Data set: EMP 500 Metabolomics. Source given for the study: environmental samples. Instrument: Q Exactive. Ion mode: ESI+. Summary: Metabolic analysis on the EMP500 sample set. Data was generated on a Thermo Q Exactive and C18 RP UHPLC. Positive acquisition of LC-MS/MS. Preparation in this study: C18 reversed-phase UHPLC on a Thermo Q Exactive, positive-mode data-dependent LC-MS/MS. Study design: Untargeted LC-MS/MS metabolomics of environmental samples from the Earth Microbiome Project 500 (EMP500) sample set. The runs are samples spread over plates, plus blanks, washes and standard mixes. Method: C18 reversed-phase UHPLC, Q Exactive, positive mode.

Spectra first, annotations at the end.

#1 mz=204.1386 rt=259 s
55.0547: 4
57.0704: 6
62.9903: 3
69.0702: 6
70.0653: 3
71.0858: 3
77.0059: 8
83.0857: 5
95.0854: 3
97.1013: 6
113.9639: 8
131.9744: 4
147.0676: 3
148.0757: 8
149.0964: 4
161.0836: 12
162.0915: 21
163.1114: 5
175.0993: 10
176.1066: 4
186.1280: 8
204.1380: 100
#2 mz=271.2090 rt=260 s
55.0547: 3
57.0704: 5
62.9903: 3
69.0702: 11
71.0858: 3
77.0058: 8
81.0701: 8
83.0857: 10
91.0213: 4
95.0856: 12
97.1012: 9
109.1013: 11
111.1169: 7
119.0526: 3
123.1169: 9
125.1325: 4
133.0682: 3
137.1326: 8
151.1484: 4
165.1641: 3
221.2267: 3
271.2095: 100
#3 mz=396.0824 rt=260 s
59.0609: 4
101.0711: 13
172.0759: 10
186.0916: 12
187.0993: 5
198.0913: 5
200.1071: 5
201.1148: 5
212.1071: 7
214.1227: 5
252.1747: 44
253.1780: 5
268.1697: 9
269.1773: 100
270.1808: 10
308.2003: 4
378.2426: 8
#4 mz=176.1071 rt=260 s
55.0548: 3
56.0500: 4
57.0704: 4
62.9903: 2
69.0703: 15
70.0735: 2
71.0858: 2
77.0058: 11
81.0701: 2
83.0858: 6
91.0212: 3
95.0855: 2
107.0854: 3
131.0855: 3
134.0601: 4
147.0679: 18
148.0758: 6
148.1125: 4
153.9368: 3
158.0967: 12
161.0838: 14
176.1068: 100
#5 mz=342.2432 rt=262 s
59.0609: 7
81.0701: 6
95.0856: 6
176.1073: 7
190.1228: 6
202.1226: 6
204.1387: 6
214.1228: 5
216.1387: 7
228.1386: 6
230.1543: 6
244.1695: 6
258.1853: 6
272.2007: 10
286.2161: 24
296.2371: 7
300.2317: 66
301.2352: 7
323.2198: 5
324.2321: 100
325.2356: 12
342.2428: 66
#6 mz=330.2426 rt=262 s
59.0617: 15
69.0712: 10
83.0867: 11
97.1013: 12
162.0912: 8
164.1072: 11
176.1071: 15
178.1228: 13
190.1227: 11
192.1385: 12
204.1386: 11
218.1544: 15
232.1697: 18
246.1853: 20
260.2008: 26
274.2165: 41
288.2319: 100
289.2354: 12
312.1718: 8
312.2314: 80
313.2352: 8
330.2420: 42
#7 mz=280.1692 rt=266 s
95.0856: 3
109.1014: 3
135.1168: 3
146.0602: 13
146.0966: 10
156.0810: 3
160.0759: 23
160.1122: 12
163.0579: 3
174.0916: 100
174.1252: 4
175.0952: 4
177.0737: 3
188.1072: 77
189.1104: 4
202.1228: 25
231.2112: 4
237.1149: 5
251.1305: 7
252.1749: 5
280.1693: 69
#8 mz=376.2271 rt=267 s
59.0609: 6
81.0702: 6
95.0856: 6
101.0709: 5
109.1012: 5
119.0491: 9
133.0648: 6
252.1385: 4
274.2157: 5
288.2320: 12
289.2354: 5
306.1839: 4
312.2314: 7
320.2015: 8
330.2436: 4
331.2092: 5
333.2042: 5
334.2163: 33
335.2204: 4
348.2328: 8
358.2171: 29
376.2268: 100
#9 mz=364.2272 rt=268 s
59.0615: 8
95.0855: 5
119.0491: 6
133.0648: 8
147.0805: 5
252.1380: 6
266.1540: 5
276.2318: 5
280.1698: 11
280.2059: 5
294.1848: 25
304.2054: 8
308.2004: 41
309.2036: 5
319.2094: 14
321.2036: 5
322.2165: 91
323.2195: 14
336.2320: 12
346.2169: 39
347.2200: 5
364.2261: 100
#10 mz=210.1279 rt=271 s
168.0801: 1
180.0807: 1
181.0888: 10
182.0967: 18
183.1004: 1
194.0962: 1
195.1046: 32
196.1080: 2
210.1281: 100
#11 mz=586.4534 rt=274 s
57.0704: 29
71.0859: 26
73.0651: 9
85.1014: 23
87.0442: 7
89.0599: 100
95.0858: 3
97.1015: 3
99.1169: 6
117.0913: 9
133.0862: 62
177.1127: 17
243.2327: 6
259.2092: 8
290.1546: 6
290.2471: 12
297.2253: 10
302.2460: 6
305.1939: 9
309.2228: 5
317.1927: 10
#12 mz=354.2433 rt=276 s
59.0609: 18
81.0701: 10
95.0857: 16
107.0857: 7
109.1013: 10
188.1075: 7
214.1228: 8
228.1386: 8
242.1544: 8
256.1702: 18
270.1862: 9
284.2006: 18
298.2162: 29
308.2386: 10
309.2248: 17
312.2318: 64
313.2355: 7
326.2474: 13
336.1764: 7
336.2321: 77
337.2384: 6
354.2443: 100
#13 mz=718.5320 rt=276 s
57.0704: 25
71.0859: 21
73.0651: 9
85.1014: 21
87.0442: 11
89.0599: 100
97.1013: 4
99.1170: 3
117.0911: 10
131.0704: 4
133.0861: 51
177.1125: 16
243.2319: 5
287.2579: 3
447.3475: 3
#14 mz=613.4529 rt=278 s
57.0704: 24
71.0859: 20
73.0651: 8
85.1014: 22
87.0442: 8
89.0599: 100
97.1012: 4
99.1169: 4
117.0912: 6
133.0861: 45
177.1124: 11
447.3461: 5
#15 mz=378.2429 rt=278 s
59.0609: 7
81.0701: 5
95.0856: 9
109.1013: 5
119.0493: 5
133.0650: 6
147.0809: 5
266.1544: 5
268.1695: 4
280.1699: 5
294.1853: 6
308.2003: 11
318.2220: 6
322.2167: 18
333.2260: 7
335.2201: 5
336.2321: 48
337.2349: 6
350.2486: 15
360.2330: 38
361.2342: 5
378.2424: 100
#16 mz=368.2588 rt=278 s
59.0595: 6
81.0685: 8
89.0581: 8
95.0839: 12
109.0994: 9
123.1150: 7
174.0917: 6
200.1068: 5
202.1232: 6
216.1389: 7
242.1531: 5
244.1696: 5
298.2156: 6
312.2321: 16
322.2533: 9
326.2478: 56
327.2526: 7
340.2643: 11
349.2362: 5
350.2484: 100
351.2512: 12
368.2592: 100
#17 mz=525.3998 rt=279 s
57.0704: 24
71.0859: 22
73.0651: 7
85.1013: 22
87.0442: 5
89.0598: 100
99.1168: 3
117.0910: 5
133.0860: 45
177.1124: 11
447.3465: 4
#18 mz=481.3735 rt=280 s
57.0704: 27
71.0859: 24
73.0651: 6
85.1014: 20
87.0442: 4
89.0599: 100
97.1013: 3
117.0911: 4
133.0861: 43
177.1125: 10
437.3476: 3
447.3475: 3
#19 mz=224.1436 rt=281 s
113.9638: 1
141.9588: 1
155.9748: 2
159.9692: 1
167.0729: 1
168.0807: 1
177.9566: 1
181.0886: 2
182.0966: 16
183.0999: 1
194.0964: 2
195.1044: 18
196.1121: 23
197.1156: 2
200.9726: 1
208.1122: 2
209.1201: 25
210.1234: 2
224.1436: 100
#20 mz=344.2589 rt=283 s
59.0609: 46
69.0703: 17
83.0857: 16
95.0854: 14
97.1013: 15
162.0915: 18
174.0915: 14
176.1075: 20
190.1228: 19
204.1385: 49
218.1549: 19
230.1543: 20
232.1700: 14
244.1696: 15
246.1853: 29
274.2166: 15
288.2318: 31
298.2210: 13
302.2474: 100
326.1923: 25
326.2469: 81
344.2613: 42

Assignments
1 (204.1386): Ion formula C13H18NO+; adduct and structure open. Confidence 1.00.
Peaks: 204.1380 precursor; 186.1280 C13H16N+ (H2O lost); 176.1066 C11H14NO+ (C2H4 lost); 175.0993 C11H13NO+•; 163.1114 C11H15O+ (C2H3N lost); 162.0915 C10H12NO+ (C3H6 lost); 161.0836 C10H11NO+•; 149.0964 C10H13O+ (C3H5N lost); 148.0757 C9H10NO+ (C4H8 lost); 147.0676 C9H9NO+•; 97.1013 C7H13+; 95.0854 C7H11+; 83.0857 C6H11+; 71.0858 C5H11+; 70.0653 C4H8N+; 69.0702 C5H9+; 57.0704 C4H9+; 55.0547 C4H7+
2 (271.2090): Ion formula C16H31OS+; adduct and structure open. Confidence 0.95.
Peaks: 271.2095 precursor; 221.2267 C16H29+ (H2OS lost); 165.1641 C12H21+; 151.1484 C11H19+; 137.1326 C10H17+; 133.0682 C6H13OS+; 125.1325 C9H17+; 123.1169 C9H15+; 119.0526 C5H11OS+; 111.1169 C8H15+; 109.1013 C8H13+; 97.1012 C7H13+; 95.0856 C7H11+; 91.0213 C3H7OS+; 83.0857 C6H11+; 81.0701 C6H9+; 77.0058 C2H5OS+; 71.0858 C5H11+; 69.0702 C5H9+; 62.9903 CH3OS+; 57.0704 C4H9+; 55.0547 C4H7+
3 (396.0824): Unknown.
4 (176.1071): Ion formula C11H14NO+; adduct and structure open.
Peaks: 176.1068 precursor; 161.0838 C10H11NO+•; 158.0967 C11H12N+ (H2O lost); 148.1125 C10H14N+ (CO lost); 148.0758 C9H10NO+ (C2H4 lost); 147.0679 C9H9NO+•; 134.0601 C8H8NO+ (C3H6 lost); 131.0855 C10H11+ (CH3NO lost); 107.0854 C8H11+ (C3H3NO lost); 95.0855 C7H11+ (C4H3NO lost); 83.0858 C6H11+ (C5H3NO lost); 81.0701 C6H9+ (C5H5NO lost); 71.0858 C5H11+; 69.0703 C5H9+; 57.0704 C4H9+; 56.0500 C3H6N+; 55.0548 C4H7+
5 (342.2432): Ion formula C22H32NO2+; adduct and structure open.
Peaks: 342.2428 precursor; 324.2321 C22H30NO+ (H2O lost); 300.2317 C20H30NO+ (C2H2O lost); 296.2371 C21H30N+ (CH2O2 lost); 286.2161 C19H28NO+ (C3H4O lost); 272.2007 C18H26NO+ (C4H6O lost); 258.1853 C17H24NO+ (C5H8O lost); 244.1695 C16H22NO+ (C6H10O lost); 230.1543 C15H20NO+; 228.1386 C15H18NO+; 216.1387 C14H18NO+; 214.1228 C14H16NO+; 204.1387 C13H18NO+; 202.1226 C13H16NO+; 190.1228 C12H16NO+; 176.1073 C11H14NO+; 95.0856 C7H11+; 81.0701 C6H9+
6 (330.2426): Ion C21H32NO2+, likely [M+H]+ of C21H31NO2; structure open. Confidence 0.81.
Peaks: 330.2420 precursor; 312.2314 C21H30NO+ (H2O lost); 288.2319 C19H30NO+ (C2H2O lost); 274.2165 C18H28NO+ (C3H4O lost); 260.2008 C17H26NO+ (C4H6O lost); 246.1853 C16H24NO+ (C5H8O lost); 232.1697 C15H22NO+ (C6H10O lost); 218.1544 C14H20NO+; 204.1386 C13H18NO+; 192.1385 C12H18NO+; 190.1227 C12H16NO+; 178.1228 C11H16NO+; 176.1071 C11H14NO+; 164.1072 C10H14NO+; 162.0912 C10H12NO+; 97.1013 C7H13+; 83.0867 C6H11+
7 (280.1692): Ion C19H22NO+, likely [M+H]+ of C19H21NO; structure open. Confidence 0.96.
Peaks: 280.1693 precursor; 252.1749 C18H22N+ (CO lost); 202.1228 C13H16NO+ (C6H6 lost); 188.1072 C12H14NO+ (C7H8 lost); 174.0916 C11H12NO+; 160.1122 C11H14N+; 160.0759 C10H10NO+; 146.0966 C10H12N+; 146.0602 C9H8NO+
8 (376.2271): Ion formula C25H30NO2+; adduct and structure open. Confidence 0.98.
Peaks: 376.2268 precursor; 358.2171 C25H28NO+ (H2O lost); 348.2328 C24H30NO+ (CO lost); 334.2163 C23H28NO+ (C2H2O lost); 320.2015 C22H26NO+ (C3H4O lost); 306.1839 C21H24NO+ (C4H6O lost); 252.1385 C17H18NO+; 133.0648 C9H9O+; 119.0491 C8H7O+; 109.1012 C8H13+; 95.0856 C7H11+; 81.0702 C6H9+
9 (364.2272): Ion formula C24H30NO2+; adduct and structure open. Confidence 0.99.
Peaks: 364.2261 precursor; 346.2169 C24H28NO+ (H2O lost); 336.2320 C23H30NO+ (CO lost); 322.2165 C22H28NO+ (C2H2O lost); 308.2004 C21H26NO+ (C3H4O lost); 304.2054 C22H26N+ (C2H4O2 lost); 294.1848 C20H24NO+ (C4H6O lost); 280.2059 C20H26N+ (C4H4O2 lost); 280.1698 C19H22NO+ (C5H8O lost); 266.1540 C18H20NO+ (C6H10O lost); 252.1380 C17H18NO+; 147.0805 C10H11O+; 133.0648 C9H9O+; 119.0491 C8H7O+; 95.0855 C7H11+
10 (210.1279): Ion C15H16N+, likely [M+H]+ of C15H15N; structure open. Confidence 0.99.
Peaks: 210.1281 precursor; 195.1046 C14H13N+•; 182.0967 C13H12N+ (C2H4 lost); 181.0888 C13H11N+•
11 (586.4534): Level 3: related to the [M+NH4]+ ion of Polidocanol, CCCCCCCCCCCCOCCOCCOCCOCCOCCOCCOCCOCCOCCO, with -CH2 (-14.0157 Da). Ion C29H64NO10+, neutral C29H60O10. Treat the relationship as a lead only.
Peaks: 243.2327 C15H31O2+; 177.1127 C8H17O4+; 133.0862 C6H13O3+; 117.0913 C6H13O2+; 99.1169 C7H15+; 97.1015 C7H13+; 89.0599 C4H9O2+; 87.0442 C4H7O2+; 85.1014 C6H13+; 73.0651 C4H9O+; 71.0859 C5H11+; 57.0704 C4H9+
12 (354.2433): Ion formula C23H32NO2+; adduct and structure open. Confidence 1.00.
Peaks: 354.2443 precursor; 336.2321 C23H30NO+ (H2O lost); 326.2474 C22H32NO+ (CO lost); 312.2318 C21H30NO+ (C2H2O lost); 308.2386 C22H30N+ (CH2O2 lost); 298.2162 C20H28NO+ (C3H4O lost); 284.2006 C19H26NO+ (C4H6O lost); 270.1862 C18H24NO+ (C5H8O lost); 256.1702 C17H22NO+ (C6H10O lost); 242.1544 C16H20NO+; 228.1386 C15H18NO+; 214.1228 C14H16NO+; 188.1075 C12H14NO+; 109.1013 C8H13+; 107.0857 C8H11+; 95.0857 C7H11+; 81.0701 C6H9+
13 (718.5320): Ion C35H76NO13+, likely [M+NH4]+ of C35H72O13; structure open. Class: Organooxygen compounds.
Possible structures for C35H72O13 [M+NH4]+ (probability): CCCCCCCCCCCOCCOCCOCCOCCOCCOCCOCCOCCOCCOCCOCCOCCO: 48%; not listed: 52%
Peaks: 243.2319 C15H31O2+; 177.1125 C8H17O4+; 133.0861 C6H13O3+; 117.0911 C6H13O2+; 89.0599 C4H9O2+; 87.0442 C4H7O2+; 85.1014 C6H13+; 73.0651 C4H9O+; 71.0859 C5H11+; 57.0704 C4H9+
14 (613.4529): Ion C31H65O11+, likely [M+H]+ of C31H64O11; structure open. Class: Organooxygen compounds. Confidence 0.96.
Possible structures for C31H64O11 [M+H]+ (probability): CCCCCCCCCCCOCCOCCOCCOCCOCCOCCOCCOCCOCCOCCO: 17%; CCCCCCCCCCOCCCOCCOCCOCCOCCOCCOCCOCCOCCOCCO (in silico): 6%; CCCCCCCCCCOCC(C)OCCOCCOCCOCCOCCOCCOCCOCCOCCO (in silico): 3%; not listed: 74%
Peaks: 177.1124 C8H17O4+; 133.0861 C6H13O3+; 117.0912 C6H13O2+; 99.1169 C7H15+; 89.0599 C4H9O2+; 87.0442 C4H7O2+; 85.1014 C6H13+; 73.0651 C4H9O+; 71.0859 C5H11+; 57.0704 C4H9+
15 (378.2429): Ion formula C25H32NO2+; adduct and structure open. Confidence 0.97.
Peaks: 378.2424 precursor; 360.2330 C25H30NO+ (H2O lost); 350.2486 C24H32NO+ (CO lost); 336.2321 C23H30NO+ (C2H2O lost); 322.2167 C22H28NO+ (C3H4O lost); 318.2220 C23H28N+ (C2H4O2 lost); 308.2003 C21H26NO+ (C4H6O lost); 294.1853 C20H24NO+ (C5H8O lost); 280.1699 C19H22NO+ (C6H10O lost); 268.1695 C18H22NO+; 266.1544 C18H20NO+; 147.0809 C10H11O+; 133.0650 C9H9O+; 119.0493 C8H7O+; 109.1013 C8H13+; 95.0856 C7H11+; 81.0701 C6H9+
16 (368.2588): Ion formula probably C24H34NO2+.
Peaks: 368.2592 precursor; 350.2484 C24H32NO+ (H2O lost); 340.2643 C23H34NO+ (CO lost); 326.2478 C22H32NO+ (C2H2O lost); 322.2533 C23H32N+ (CH2O2 lost); 312.2321 C21H30NO+ (C3H4O lost); 298.2156 C20H28NO+ (C4H6O lost); 244.1696 C16H22NO+; 242.1531 C16H20NO+; 216.1389 C14H18NO+; 202.1232 C13H16NO+; 200.1068 C13H14NO+; 174.0917 C11H12NO+
17 (525.3998): Ion C27H57O9+, likely [M+H]+ of C27H56O9; structure open. Class: Organooxygen compounds.
Possible structures for C27H56O9 [M+H]+ (probability): CCCCCCCCCCCOCCOCCOCCOCCOCCOCCOCCOCCO: 43%; not listed: 57%
Peaks: 177.1124 C8H17O4+; 133.0860 C6H13O3+; 117.0910 C6H13O2+; 89.0598 C4H9O2+; 87.0442 C4H7O2+; 85.1013 C6H13+; 73.0651 C4H9O+; 71.0859 C5H11+; 57.0704 C4H9+
18 (481.3735): Ion C25H53O8+, likely [M+H]+ of C25H52O8; structure open. Confidence 0.97.
Possible structures for C25H52O8 [M+H]+ (probability): CCCCCCCCCCCOCCOCCOCCOCCOCCOCCOCCO: 30%; not listed: 70%
Peaks: 177.1125 C8H17O4+; 133.0861 C6H13O3+; 89.0599 C4H9O2+; 85.1014 C6H13+; 73.0651 C4H9O+; 71.0859 C5H11+; 57.0704 C4H9+
19 (224.1436): Ion C16H18N+, likely [M+H]+ of C16H17N; structure open. Confidence 0.93.
Peaks: 224.1436 precursor; 209.1201 C15H15N+•; 208.1122 C15H14N+ (CH4 lost); 196.1121 C14H14N+ (C2H4 lost); 195.1044 C14H13N+•; 194.0964 C14H12N+ (C2H6 lost); 182.0966 C13H12N+ (C3H6 lost); 168.0807 C12H10N+ (C4H8 lost)
20 (344.2589): Ion C22H34NO2+, likely [M+H]+ of C22H33NO2; structure open.
Peaks: 344.2613 precursor; 326.2469 C22H32NO+ (H2O lost); 302.2474 C20H32NO+ (C2H2O lost); 288.2318 C19H30NO+ (C3H4O lost); 274.2166 C18H28NO+ (C4H6O lost); 246.1853 C16H24NO+ (C6H10O lost); 244.1696 C16H22NO+; 232.1700 C15H22NO+; 230.1543 C15H20NO+; 218.1549 C14H20NO+; 204.1385 C13H18NO+; 190.1228 C12H16NO+; 176.1075 C11H14NO+; 174.0915 C11H12NO+; 162.0915 C10H12NO+; 97.1013 C7H13+; 95.0854 C7H11+; 83.0857 C6H11+; 69.0703 C5H9+
